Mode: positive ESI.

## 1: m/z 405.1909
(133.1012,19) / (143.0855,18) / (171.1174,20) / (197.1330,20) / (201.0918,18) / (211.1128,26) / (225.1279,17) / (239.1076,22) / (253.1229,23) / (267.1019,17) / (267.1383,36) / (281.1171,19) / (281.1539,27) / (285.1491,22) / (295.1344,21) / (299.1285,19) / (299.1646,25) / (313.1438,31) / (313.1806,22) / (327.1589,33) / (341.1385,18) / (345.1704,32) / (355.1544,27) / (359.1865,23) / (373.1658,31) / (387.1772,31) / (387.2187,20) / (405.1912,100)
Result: Composition C22H29O7+; not identified further. Estimated probability 1.00. tR 8.3 min.
Assigned peaks: 405.1912 C22H29O7+ (precursor) | 373.1658 C21H25O6+ (loss of CH4O) | 359.1865 C21H27O5+ (loss of CH2O2) | 355.1544 C21H23O5+ (loss of CH6O2) | 345.1704 C20H25O5+ (loss of C2H4O2) | 341.1385 C20H21O5+ (loss of C2H8O2) | 327.1589 C20H23O4+ (loss of C2H6O3) | 313.1806 C20H25O3+ (loss of C2H4O4) | 313.1438 C19H21O4+ (loss of C3H8O3) | 299.1646 C19H23O3+ | 299.1285 C18H19O4+ | 285.1491 C18H21O3+ | 281.1539 C19H21O2+ | 267.1383 C18H19O2+ | 253.1229 C17H17O2+ | 239.1076 C16H15O2+ | 225.1279 C16H17O+ | 211.1128 C15H15O+ | 201.0918 C13H13O2+ | 197.1330 C15H17+ | 171.1174 C13H15+ | 143.0855 C11H11+ | 133.1012 C10H13+

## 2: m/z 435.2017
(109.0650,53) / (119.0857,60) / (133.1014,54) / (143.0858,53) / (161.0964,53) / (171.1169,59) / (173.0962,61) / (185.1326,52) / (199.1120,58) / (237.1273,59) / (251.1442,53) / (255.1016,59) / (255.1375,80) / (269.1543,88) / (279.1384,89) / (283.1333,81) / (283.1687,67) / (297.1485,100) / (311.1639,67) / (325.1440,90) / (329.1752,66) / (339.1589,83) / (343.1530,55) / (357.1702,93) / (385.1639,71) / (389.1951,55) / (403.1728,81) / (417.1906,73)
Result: Ion C23H31O8+, likely [M+H]+ of C23H30O8; structure open. Estimated probability 0.84. tR 8.3 min.
Assigned peaks: 417.1906 C23H29O7+ (loss of H2O) | 389.1951 C22H29O6+ (loss of CH2O2) | 385.1639 C22H25O6+ (loss of CH6O2) | 357.1702 C21H25O5+ (loss of C2H6O3) | 339.1589 C21H23O4+ (loss of C2H8O4) | 329.1752 C20H25O4+ | 325.1440 C20H21O4+ | 311.1639 C20H23O3+ | 297.1485 C19H21O3+ | 283.1687 C19H23O2+ | 283.1333 C18H19O3+ | 269.1543 C18H21O2+ | 255.1375 C17H19O2+ | 255.1016 C16H15O3+ | 237.1273 C17H17O+ | 199.1120 C14H15O+ | 185.1326 C14H17+ | 173.0962 C12H13O+ | 171.1169 C13H15+ | 161.0964 C11H13O+ | 143.0858 C11H11+ | 133.1014 C10H13+ | 119.0857 C9H11+ | 109.0650 C7H9O+

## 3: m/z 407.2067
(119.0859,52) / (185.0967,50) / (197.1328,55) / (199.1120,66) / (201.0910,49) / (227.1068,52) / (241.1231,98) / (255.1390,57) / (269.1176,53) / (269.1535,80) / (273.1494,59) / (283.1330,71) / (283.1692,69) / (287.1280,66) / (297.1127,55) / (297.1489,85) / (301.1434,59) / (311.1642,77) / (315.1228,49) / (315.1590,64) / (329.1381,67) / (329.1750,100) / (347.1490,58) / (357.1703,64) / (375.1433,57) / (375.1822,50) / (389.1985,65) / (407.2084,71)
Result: Ion C22H31O7+, likely [M+H]+ of C22H30O7; structure open. Estimated probability 0.92. tR 8.3 min.
Assigned peaks: 407.2084 C22H31O7+ (precursor) | 357.1703 C21H25O5+ (loss of CH6O2) | 347.1490 C19H23O6+ (loss of C3H8O) | 329.1750 C20H25O4+ (loss of C2H6O3) | 329.1381 C19H21O5+ (loss of C3H10O2) | 315.1590 C19H23O4+ (loss of C3H8O3) | 311.1642 C20H23O3+ (loss of C2H8O4) | 301.1434 C18H21O4+ | 297.1489 C19H21O3+ | 287.1280 C17H19O4+ | 283.1692 C19H23O2+ | 273.1494 C17H21O3+ | 269.1535 C18H21O2+ | 255.1390 C17H19O2+ | 241.1231 C16H17O2+ | 227.1068 C15H15O2+ | 201.0910 C13H13O2+ | 199.1120 C14H15O+ | 197.1328 C15H17+ | 185.0967 C13H13O+ | 119.0859 C9H11+

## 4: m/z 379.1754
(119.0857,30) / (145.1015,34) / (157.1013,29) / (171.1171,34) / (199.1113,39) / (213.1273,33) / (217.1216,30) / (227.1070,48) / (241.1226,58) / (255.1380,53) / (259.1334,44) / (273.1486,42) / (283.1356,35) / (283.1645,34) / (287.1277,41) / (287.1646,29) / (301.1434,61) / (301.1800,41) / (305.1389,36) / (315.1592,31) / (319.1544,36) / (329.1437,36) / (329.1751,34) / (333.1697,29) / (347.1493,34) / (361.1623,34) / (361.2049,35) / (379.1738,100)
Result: Composition C20H27O7+; not identified further. Estimated probability 1.00. tR 8.3 min.
Assigned peaks: 379.1738 C20H27O7+ (precursor) | 347.1493 C19H23O6+ (loss of CH4O) | 333.1697 C19H25O5+ (loss of CH2O2) | 319.1544 C18H23O5+ (loss of C2H4O2) | 315.1592 C19H23O4+ (loss of CH2O2 + H2O) | 305.1389 C17H21O5+ (loss of C3H6O2) | 301.1800 C19H25O3+ (loss of CH2O4) | 301.1434 C18H21O4+ (loss of C2H6O3) | 287.1646 C18H23O3+ (loss of C2H4O4) | 287.1277 C17H19O4+ (loss of C3H8O3) | 273.1486 C17H21O3+ | 259.1334 C16H19O3+ | 255.1380 C17H19O2+ | 241.1226 C16H17O2+ | 227.1070 C15H15O2+ | 217.1216 C14H17O2+ | 213.1273 C15H17O+ | 199.1113 C14H15O+ | 171.1171 C13H15+ | 157.1013 C12H13+ | 145.1015 C11H13+ | 119.0857 C9H11+

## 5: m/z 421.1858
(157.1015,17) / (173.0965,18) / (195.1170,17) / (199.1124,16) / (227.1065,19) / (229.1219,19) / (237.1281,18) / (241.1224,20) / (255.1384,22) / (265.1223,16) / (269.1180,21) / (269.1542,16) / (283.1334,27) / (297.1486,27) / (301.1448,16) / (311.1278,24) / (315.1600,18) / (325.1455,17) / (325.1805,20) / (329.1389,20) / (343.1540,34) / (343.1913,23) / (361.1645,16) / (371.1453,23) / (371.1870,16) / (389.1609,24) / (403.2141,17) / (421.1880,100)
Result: Ion C22H29O8+, likely [M+H]+ of C22H28O8; structure open. Estimated probability 0.87. tR 8.2 min.
Assigned peaks: 421.1880 C22H29O8+ (precursor) | 389.1609 C21H25O7+ (loss of CH4O) | 361.1645 C20H25O6+ (loss of C2H4O2) | 343.1913 C21H27O4+ (loss of CH2O4) | 343.1540 C20H23O5+ (loss of C2H6O3) | 329.1389 C19H21O5+ (loss of C3H8O3) | 325.1805 C21H25O3+ (loss of CH4O5) | 315.1600 C19H23O4+ | 311.1278 C19H19O4+ | 297.1486 C19H21O3+ | 283.1334 C18H19O3+ | 269.1542 C18H21O2+ | 269.1180 C17H17O3+ | 255.1384 C17H19O2+ | 241.1224 C16H17O2+ | 237.1281 C17H17O+ | 229.1219 C15H17O2+ | 227.1065 C15H15O2+ | 199.1124 C14H15O+ | 195.1170 C15H15+ | 173.0965 C12H13O+ | 157.1015 C12H13+

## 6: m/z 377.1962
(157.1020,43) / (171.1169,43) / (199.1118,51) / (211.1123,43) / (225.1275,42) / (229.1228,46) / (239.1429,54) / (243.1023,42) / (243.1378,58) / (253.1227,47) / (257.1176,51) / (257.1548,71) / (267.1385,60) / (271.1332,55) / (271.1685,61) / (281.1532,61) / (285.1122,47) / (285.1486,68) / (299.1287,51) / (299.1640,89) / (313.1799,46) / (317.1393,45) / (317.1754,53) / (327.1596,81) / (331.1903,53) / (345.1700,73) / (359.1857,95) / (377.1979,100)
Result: Ion C21H29O6+, likely [M+H]+ of C21H28O6; structure open. Estimated probability 0.87. tR 8.3 min.
Assigned peaks: 377.1979 C21H29O6+ (precursor) | 359.1857 C21H27O5+ (loss of H2O) | 345.1700 C20H25O5+ (loss of CH4O) | 331.1903 C20H27O4+ (loss of CH2O2) | 327.1596 C20H23O4+ (loss of CH6O2) | 317.1754 C19H25O4+ (loss of C2H4O2) | 317.1393 C18H21O5+ (loss of C3H8O) | 313.1799 C20H25O3+ (loss of CH2O2 + H2O) | 299.1640 C19H23O3+ (loss of C2H6O3) | 299.1287 C18H19O4+ (loss of C3H10O2) | 285.1486 C18H21O3+ (loss of C3H8O3) | 281.1532 C19H21O2+ (loss of C2H8O4) | 271.1685 C18H23O2+ | 271.1332 C17H19O3+ | 267.1385 C18H19O2+ | 257.1176 C16H17O3+ | 243.1378 C16H19O2+ | 243.1023 C15H15O3+ | 239.1429 C17H19O+ | 229.1228 C15H17O2+ | 225.1275 C16H17O+ | 211.1123 C15H15O+ | 199.1118 C14H15O+ | 171.1169 C13H15+ | 157.1020 C12H13+

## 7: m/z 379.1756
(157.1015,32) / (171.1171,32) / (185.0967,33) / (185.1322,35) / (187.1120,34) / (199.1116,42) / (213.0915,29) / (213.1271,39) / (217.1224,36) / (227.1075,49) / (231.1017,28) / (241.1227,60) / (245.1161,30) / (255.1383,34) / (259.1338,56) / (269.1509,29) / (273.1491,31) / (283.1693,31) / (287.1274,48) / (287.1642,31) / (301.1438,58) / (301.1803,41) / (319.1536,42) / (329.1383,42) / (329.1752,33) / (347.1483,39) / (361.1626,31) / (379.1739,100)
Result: Composition C20H27O7+; not identified further. Estimated probability 1.00. tR 8.4 min.
Assigned peaks: 379.1739 C20H27O7+ (precursor) | 347.1483 C19H23O6+ (loss of CH4O) | 329.1383 C19H21O5+ (loss of CH6O2) | 319.1536 C18H23O5+ (loss of C2H4O2) | 301.1803 C19H25O3+ (loss of CH2O4) | 301.1438 C18H21O4+ (loss of C2H6O3) | 287.1642 C18H23O3+ (loss of C2H4O4) | 287.1274 C17H19O4+ (loss of C3H8O3) | 283.1693 C19H23O2+ (loss of CH4O5) | 273.1491 C17H21O3+ | 259.1338 C16H19O3+ | 255.1383 C17H19O2+ | 241.1227 C16H17O2+ | 231.1017 C14H15O3+ | 227.1075 C15H15O2+ | 217.1224 C14H17O2+ | 213.1271 C15H17O+ | 213.0915 C14H13O2+ | 199.1116 C14H15O+ | 187.1120 C13H15O+ | 185.1322 C14H17+ | 185.0967 C13H13O+ | 171.1171 C13H15+ | 157.1015 C12H13+

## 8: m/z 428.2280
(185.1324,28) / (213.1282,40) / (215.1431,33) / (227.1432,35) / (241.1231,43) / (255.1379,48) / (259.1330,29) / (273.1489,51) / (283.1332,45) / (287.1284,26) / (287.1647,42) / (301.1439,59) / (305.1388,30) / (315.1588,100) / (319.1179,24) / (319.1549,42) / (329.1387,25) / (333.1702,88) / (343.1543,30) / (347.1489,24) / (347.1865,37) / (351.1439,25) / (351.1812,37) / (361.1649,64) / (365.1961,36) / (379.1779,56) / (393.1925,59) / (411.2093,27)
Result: Ion C21H34NO8+, likely [M+NH4]+ of C21H30O8; structure open. Estimated probability 0.96. tR 8.3 min.
Assigned peaks: 365.1961 C20H29O6+ (loss of CH5NO2) | 361.1649 C20H25O6+ (loss of CH9NO2) | 351.1812 C19H27O6+ (loss of C2H7NO2) | 351.1439 C18H23O7+ (loss of C3H11NO) | 347.1865 C20H27O5+ (loss of CH7NO3) | 347.1489 C19H23O6+ (loss of C2H11NO2) | 343.1543 C20H23O5+ (loss of CH11NO3) | 333.1702 C19H25O5+ (loss of C2H9NO3) | 329.1387 C19H21O5+ (loss of C2H13NO3) | 319.1549 C18H23O5+ | 315.1588 C19H23O4+ | 301.1439 C18H21O4+ | 287.1647 C18H23O3+ | 283.1332 C18H19O3+ | 227.1432 C16H19O+ | 215.1431 C15H19O+ | 213.1282 C15H17O+ | 185.1324 C14H17+

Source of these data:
Source given for the study: environmental samples
Acquired on: Q Exactive
Preparation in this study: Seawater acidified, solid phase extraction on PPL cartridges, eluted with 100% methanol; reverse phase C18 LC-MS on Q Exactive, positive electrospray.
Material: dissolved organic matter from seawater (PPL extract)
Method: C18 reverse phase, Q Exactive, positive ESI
Extract: solid phase extraction (PPL), methanol
Dataset: Lab ETNP 2017 and 2018
Keywords: DOM, marine metabolomes
